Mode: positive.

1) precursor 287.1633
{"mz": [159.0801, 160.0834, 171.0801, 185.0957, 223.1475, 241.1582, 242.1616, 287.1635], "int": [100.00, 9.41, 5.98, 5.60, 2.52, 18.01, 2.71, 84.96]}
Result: Main product ions: 241.1582 C17H21O+, 159.0801 C11H11O+. The ion is C18H23O3+. Class: Prenol lipids. Confidence 1.00. tR 8.4 min.

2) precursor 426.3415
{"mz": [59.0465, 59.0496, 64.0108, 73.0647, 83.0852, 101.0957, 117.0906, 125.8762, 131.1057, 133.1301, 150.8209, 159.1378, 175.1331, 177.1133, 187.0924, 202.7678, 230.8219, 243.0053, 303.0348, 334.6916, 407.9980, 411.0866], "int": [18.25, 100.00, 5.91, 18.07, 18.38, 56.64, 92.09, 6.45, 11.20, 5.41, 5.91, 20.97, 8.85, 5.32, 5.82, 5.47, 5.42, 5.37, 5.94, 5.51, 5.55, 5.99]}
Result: Main product ions: 159.1378 C9H19O2+, 117.0906 C6H13O2+, 101.0957 C6H13O+, 59.0496 C3H7O+. C21H48NO7+; most likely C21H44O7 as [M+NH4]+. No structure assigned. Class: Organooxygen compounds. Confidence 0.92. tR 8.4 min.
Chance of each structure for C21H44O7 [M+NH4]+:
  CC(O)COC(C)COC(C)COC(C)COC(C)COC(C)COC(C)C (in silico), p=12%
  CC(C)OC(C)COC(C)COC(C)COC(C)COC(C)COC(C)CO, p=9%
  none of these, p=79%

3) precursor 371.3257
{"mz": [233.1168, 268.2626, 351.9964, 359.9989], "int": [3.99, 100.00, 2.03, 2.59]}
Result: The ion is C21H43N2O3+. Class: Carboxylic acids and derivatives. Confidence 0.98. tR 8.6 min.

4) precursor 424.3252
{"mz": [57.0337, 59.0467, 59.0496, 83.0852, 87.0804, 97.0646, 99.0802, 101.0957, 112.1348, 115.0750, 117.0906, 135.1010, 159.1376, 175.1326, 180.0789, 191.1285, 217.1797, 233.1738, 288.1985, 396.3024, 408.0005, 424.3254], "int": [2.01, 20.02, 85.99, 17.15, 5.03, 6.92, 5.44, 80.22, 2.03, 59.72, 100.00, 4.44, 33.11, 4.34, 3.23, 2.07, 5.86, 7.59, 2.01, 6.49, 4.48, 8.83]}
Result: Fragments: 117.0906 C6H13O2+, 101.0957 C6H13O+, 59.0496 C3H7O+. C21H46NO7+; most likely C21H42O7 as [M+NH4]+. No structure assigned. Confidence 0.90. tR 8.7 min.

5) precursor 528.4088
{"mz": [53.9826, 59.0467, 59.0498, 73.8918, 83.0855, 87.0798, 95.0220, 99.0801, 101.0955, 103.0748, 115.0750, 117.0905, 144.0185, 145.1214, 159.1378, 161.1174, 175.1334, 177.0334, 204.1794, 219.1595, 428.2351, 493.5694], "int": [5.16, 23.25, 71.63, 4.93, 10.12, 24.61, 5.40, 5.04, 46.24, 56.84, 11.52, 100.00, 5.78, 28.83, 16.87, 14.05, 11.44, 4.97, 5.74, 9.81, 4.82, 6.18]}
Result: Assigned ions: 145.1214 C8H17O2+, 117.0905 C6H13O2+, 103.0748 C5H11O2+, 101.0955 C6H13O+, 87.0798 C5H11O+, 59.0498 C3H7O+. C26H58NO9+; most likely C26H54O9 as [M+NH4]+. No structure assigned. Class: Organooxygen compounds. Confidence 0.92. tR 8.8 min.
Chance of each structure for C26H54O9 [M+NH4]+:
  CCOC(C)COC(C)COC(C)COC(C)COC(C)COC(C)COC(C)COC(C)CO, p=24%
  CCOCC(C)OCC(C)OCC(C)OCC(C)OCC(C)OCC(C)OCC(C)OCC(C)O, p=14%
  none of these, p=62%

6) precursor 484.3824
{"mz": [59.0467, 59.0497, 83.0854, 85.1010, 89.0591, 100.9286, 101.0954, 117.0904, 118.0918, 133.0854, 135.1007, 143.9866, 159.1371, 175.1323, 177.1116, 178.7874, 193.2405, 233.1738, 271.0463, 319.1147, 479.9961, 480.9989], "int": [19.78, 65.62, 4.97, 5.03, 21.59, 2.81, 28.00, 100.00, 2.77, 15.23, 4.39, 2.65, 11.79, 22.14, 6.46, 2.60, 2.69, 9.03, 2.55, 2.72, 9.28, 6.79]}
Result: Fragment formulas: 117.0904 C6H13O2+, 101.0954 C6H13O+, 59.0497 C3H7O+. C24H54NO8+; most likely C24H50O8 as [M+NH4]+. No structure assigned. Class: Organooxygen compounds. Confidence 0.92. tR 9.0 min.
Chance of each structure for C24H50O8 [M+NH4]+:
  CCCOC(C)COC(C)COC(C)COC(C)COC(C)COC(C)COC(C)CO, p=27%
  CC(O)COC(C)COC(C)COC(C)COC(C)COC(C)COC(C)COC(C)C (in silico), p=13%
  none of these, p=60%

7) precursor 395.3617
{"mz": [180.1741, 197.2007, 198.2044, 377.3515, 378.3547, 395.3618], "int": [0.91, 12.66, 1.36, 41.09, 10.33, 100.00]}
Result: Peaks explained: 377.3515 C24H45N2O+, 197.2007 C12H25N2+. The ion is C24H47N2O2+. Confidence 0.99. tR 9.0 min.

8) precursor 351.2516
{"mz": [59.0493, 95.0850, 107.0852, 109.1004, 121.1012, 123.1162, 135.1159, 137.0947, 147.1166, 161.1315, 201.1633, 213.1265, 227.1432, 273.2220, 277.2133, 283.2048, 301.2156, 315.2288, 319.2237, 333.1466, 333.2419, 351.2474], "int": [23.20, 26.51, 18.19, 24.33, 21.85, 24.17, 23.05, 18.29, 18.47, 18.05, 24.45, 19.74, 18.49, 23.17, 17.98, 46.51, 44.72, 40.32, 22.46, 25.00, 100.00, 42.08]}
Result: Fragments: 333.2419 C21H33O3+, 301.2156 C20H29O2+, 283.2048 C20H27O+, 95.0850 C7H11+. C21H35O4+; most likely C21H34O4 as [M+H]+. No structure assigned. Confidence 0.91. tR 9.0 min.

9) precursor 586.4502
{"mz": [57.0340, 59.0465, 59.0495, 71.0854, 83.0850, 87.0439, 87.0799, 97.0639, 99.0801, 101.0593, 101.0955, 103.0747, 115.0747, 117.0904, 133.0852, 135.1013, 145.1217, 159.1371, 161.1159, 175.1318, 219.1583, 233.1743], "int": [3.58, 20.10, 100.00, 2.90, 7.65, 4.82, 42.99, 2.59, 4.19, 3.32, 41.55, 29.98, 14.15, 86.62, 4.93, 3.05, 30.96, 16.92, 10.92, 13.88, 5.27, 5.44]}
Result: Fragment formulas: 117.0904 C6H13O2+, 101.0955 C6H13O+, 87.0799 C5H11O+, 59.0495 C3H7O+. C29H64NO10+; most likely C29H60O10 as [M+NH4]+. No structure assigned. Class: Organooxygen compounds. Confidence 0.92. tR 9.2 min.
Chance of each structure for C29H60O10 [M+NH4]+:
  CCOCC(C)OCC(C)OCC(C)OCC(C)OCC(C)OCC(C)OCC(C)OCC(C)OCC(C)O, p=8%
  CCOC(C)COC(C)COC(C)COC(C)COC(C)COC(C)COC(C)COC(C)COC(C)CO, p=6%
  none of these, p=86%

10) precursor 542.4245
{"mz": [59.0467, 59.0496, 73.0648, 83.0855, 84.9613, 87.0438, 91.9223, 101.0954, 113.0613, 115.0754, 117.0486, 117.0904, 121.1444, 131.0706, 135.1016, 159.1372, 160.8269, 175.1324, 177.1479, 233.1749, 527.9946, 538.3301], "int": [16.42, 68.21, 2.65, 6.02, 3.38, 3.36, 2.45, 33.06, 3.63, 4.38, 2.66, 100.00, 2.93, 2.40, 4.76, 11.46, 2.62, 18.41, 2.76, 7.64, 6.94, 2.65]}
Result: Fragments: 175.1324 C9H19O3+, 117.0904 C6H13O2+, 101.0954 C6H13O+, 59.0496 C3H7O+. C27H60NO9+; most likely C27H56O9 as [M+NH4]+. No structure assigned. Class: Organooxygen compounds. Confidence 0.94. tR 9.3 min.
Chance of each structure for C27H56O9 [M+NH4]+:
  CCCOC(C)COC(C)COC(C)COC(C)COC(C)COC(C)COC(C)COC(C)CO, p=22%
  CC(O)COC(C)COC(C)COC(C)COC(C)COC(C)COC(C)COC(C)COC(C)C (in silico), p=16%
  none of these, p=62%

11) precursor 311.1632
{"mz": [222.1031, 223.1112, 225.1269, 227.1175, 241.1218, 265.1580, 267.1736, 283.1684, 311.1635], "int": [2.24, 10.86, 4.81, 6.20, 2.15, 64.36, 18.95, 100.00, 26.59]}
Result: The ion is C20H23O3+. Confidence 0.97. tR 9.4 min.

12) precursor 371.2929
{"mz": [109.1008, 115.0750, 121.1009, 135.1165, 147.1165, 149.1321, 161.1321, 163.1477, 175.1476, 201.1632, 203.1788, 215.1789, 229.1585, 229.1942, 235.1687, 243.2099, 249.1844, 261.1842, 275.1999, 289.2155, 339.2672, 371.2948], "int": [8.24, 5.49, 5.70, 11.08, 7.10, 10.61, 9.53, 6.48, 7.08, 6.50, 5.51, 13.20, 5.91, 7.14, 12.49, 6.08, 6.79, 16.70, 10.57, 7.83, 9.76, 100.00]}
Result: Main product ions: 275.1999 C18H27O2+, 261.1842 C17H25O2+, 235.1687 C15H23O2+, 215.1789 C16H23+, 149.1321 C11H17+, 135.1165 C10H15+. The ion is C25H39O2+. Class: Steroids and steroid derivatives. Confidence 1.00. tR 9.8 min.

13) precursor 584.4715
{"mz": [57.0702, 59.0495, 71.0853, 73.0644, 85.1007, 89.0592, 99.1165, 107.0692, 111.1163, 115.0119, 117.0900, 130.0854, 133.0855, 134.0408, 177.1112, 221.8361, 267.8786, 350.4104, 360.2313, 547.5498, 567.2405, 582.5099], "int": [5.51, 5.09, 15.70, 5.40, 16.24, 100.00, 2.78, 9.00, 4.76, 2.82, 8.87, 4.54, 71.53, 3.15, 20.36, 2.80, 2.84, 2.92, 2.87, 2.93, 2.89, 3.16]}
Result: Fragments: 177.1112 C8H17O4+, 133.0855 C6H13O3+, 89.0592 C4H9O2+. C30H66NO9+; most likely C30H62O9 as [M+NH4]+. No structure assigned. Class: Organooxygen compounds. Confidence 0.97. tR 10.7 min.
Chance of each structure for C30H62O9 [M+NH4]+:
  CCCCCCCCCCCCCCOCCOCCOCCOCCOCCOCCOCCOCCO, p=53%
  none of these, p=47%

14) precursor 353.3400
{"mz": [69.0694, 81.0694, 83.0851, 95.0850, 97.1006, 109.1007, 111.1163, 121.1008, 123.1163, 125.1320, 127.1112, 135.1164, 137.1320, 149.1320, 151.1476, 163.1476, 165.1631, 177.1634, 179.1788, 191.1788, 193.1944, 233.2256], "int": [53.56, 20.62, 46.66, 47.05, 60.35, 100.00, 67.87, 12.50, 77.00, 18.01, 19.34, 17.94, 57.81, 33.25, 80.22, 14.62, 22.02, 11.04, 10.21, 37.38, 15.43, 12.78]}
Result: Assigned ions: 151.1476 C11H19+, 123.1163 C9H15+, 111.1163 C8H15+, 109.1007 C8H13+. C23H45O2+; most likely C23H44O2 as [M+H]+. No structure assigned. Confidence 0.91. tR 10.9 min.

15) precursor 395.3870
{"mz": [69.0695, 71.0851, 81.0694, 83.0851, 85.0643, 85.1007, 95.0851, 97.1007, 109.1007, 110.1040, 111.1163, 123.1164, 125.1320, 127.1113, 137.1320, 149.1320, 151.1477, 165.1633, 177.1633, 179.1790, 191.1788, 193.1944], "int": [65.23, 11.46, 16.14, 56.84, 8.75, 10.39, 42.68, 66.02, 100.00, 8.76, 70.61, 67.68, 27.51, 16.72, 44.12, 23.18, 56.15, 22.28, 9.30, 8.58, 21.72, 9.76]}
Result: Peaks explained: 123.1164 C9H15+, 111.1163 C8H15+, 109.1007 C8H13+, 97.1007 C7H13+. C26H51O2+; most likely C26H50O2 as [M+H]+. No structure assigned. Confidence 0.81. tR 11.3 min.

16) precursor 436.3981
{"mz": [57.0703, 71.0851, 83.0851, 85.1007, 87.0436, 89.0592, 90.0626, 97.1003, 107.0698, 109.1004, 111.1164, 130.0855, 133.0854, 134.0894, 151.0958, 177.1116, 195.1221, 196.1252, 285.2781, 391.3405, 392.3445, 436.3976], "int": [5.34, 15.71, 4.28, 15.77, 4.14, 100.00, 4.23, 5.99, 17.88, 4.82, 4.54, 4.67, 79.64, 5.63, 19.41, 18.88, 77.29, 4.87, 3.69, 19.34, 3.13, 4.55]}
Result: Fragments: 391.3405 C22H47O5+, 195.1221 C8H19O5+, 151.0958 C6H15O4+, 107.0698 C4H11O3+. C24H54NO5+; most likely C24H50O5 as [M+NH4]+. No structure assigned. Class: Organooxygen compounds. Confidence 0.91. tR 11.6 min.
Chance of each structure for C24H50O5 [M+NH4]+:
  2-[2-[2-(2-hexadecoxyethoxy)ethoxy]ethoxy]ethanol, CCCCCCCCCCCCCCCCOCCOCCOCCOCCO, p=51%
  none of these, p=49%

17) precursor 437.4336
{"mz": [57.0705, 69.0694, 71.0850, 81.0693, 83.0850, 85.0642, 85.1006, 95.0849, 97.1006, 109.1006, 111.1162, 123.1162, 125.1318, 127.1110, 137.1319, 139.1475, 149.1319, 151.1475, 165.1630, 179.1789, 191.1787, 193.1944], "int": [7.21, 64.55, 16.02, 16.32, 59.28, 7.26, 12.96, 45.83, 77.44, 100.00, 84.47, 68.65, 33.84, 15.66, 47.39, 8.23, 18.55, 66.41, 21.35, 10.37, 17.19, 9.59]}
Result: Peaks explained: 123.1162 C9H15+, 111.1162 C8H15+, 109.1006 C8H13+, 97.1006 C7H13+. The ion is C29H57O2+. Confidence 0.96. tR 11.8 min.

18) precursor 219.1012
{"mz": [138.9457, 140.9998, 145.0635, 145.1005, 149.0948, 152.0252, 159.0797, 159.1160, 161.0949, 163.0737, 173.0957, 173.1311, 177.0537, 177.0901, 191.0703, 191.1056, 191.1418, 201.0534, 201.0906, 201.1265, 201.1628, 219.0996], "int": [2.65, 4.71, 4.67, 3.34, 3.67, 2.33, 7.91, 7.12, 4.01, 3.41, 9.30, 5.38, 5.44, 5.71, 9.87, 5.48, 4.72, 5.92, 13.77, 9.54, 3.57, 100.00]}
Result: The ion is C13H15O3+. Confidence 0.99. tR 15.2 min.

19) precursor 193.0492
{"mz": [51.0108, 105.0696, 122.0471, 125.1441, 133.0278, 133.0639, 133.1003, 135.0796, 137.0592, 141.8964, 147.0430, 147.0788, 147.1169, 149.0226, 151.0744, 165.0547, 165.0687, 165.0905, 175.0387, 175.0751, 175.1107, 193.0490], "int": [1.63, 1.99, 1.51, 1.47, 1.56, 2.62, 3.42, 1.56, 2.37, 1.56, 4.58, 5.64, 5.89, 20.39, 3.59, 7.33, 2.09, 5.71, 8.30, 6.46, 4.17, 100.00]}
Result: Peaks explained: 175.0387 C10H7O3+, 149.0226 C8H5O3+. The ion is C10H9O4+. Confidence 0.93. tR 15.6 min.

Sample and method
Source given for the study: environmental samples
Mass spectrometer: LTQ Orbitrap Elite
Sample metadata: material: sea spray aerosol on filter
Dataset: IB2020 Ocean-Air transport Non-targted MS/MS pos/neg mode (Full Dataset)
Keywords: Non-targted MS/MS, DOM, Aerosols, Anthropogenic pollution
